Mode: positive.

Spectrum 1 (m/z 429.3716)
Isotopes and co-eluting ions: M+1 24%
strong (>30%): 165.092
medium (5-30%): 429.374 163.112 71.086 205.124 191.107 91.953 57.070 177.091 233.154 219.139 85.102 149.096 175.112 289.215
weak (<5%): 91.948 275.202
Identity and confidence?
Composition C29H49O2+; not identified further. Confidence 0.99. Retention time: 453 s. Energy setting: 27.5.
Peak formulas, by exact mass: 429.374 C29H49O2+ precursor; 289.215 C19H29O2+ (C10H20 lost); 275.202 C18H27O2+ (C11H22 lost); 233.154 C15H21O2+ (C14H28 lost); 219.139 C14H19O2+; 205.124 C13H17O2+; 191.107 C12H15O2+; 177.091 C11H13O2+; 175.112 C12H15O+; 165.092 C10H13O2+; 163.112 C11H15O+; 149.096 C10H13O+; 85.102 C6H13+; 71.086 C5H11+; 57.070 C4H9+
Structure candidates, most likely first: 12% Cc1c(C)c2c(c(C)c1O)C=CC(C)(CCCC(C)CCCC(C)CCCC(C)C)O2 as [M+H]+; 9% Tocopherylquinone, CC1=C(C)C(=O)C(CCC(C)(O)CCCC(C)CCCC(C)CCCC(C)C)=C(C)C1=O as [M+H-H2O]+; 4% Cc1c(C)c2c(c(C)c1O)CCC(C)(CCCC(C)CCCC(C)CCCC(C)(C)O)O2 as [M+H-H2O]+; 3% 13-hydroxy-alpha-tocopherol, Cc1c(C)c2c(c(C)c1O)CCC(C)(CCCC(C)CCCC(C)CCCC(C)CO)O2 as [M+H-H2O]+; 72% something else

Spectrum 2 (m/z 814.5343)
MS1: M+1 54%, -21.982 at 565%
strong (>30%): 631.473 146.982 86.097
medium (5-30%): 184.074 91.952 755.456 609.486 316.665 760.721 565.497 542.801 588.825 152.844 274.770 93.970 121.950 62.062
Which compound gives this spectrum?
Likely formula C45H78NO8P ([M+Na]+, ion C45H78NNaO8P+). Likely class: Glycerophospholipids. Confidence 0.94. Retention time: 453 s. Energy setting: 27.5.
Peak formulas, by exact mass: 146.982 C2H5NaO4P+; 86.097 C5H12N+

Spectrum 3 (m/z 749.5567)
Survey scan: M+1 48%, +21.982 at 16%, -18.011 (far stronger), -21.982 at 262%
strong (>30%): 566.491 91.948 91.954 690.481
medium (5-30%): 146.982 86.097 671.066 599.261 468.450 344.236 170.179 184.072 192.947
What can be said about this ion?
[M+Na]+ of SM 36:3;O2, C41H79N2O6P. Confidence 0.93. Retention time: 455 s. Energy setting: 27.5.
Peak formulas, by exact mass: 690.481 C38H70NNaO6P+ (C3H9N lost); 146.982 C2H5NaO4P+; 86.097 C5H12N+

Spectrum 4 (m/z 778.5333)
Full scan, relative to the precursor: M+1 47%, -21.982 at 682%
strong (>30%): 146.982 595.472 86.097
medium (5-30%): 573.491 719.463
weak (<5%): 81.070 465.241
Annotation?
Composition C42H78NNaO8P+; not identified further. Confidence 0.94. Retention time: 460 s. Energy setting: 27.5.
Peak formulas, by exact mass: 719.463 C39H69NaO8P+ (C3H9N lost); 465.241 C23H39NaO6P+; 146.982 C2H5NaO4P+; 86.097 C5H12N+; 81.070 C6H9+

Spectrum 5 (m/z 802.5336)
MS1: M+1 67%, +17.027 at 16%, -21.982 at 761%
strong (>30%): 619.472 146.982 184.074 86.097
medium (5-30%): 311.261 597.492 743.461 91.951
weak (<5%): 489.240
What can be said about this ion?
Likely formula C44H78NO8P ([M+Na]+, ion C44H78NNaO8P+). Confidence 0.93. Retention time: 460 s. Energy setting: 27.5.
Peak formulas, by exact mass: 743.461 C41H69NaO8P+ (C3H9N lost); 489.240 C25H39NaO6P+; 311.261 C19H35O3+; 146.982 C2H5NaO4P+; 86.097 C5H12N+

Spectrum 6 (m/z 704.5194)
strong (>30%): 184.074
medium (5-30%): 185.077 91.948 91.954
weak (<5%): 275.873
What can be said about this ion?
Likely formula C38H74NO8P ([M+H]+, ion C38H75NO8P+). Likely class: Glycerophospholipids. Confidence 0.92. Retention time: 461 s. Energy setting: 27.5.
Peak formulas, by exact mass: 184.074 C5H15NO4P+

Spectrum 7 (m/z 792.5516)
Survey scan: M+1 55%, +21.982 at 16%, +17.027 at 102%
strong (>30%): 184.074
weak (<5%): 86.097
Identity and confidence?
Tentative composition C45H79NO8P+. Retention time: 463 s. Energy setting: 27.5.
Peak formulas, by exact mass: 184.074 C5H15NO4P+; 86.097 C5H12N+

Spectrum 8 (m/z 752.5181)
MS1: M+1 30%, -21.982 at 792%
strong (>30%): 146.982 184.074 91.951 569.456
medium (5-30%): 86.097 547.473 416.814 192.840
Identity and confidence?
Likely formula C40H76NO8P ([M+Na]+, ion C40H76NNaO8P+). Confidence 0.94. Retention time: 463 s. Energy setting: 27.5.
Peak formulas, by exact mass: 146.982 C2H5NaO4P+; 86.097 C5H12N+

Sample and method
Source: Mus musculus
Mass spectrometer: Thermo Q Exactive Orbitrap
Material: blood plasma
Treatment: dimethyl fumarate
Medium: control diet
Sample: diet: ctrl
Data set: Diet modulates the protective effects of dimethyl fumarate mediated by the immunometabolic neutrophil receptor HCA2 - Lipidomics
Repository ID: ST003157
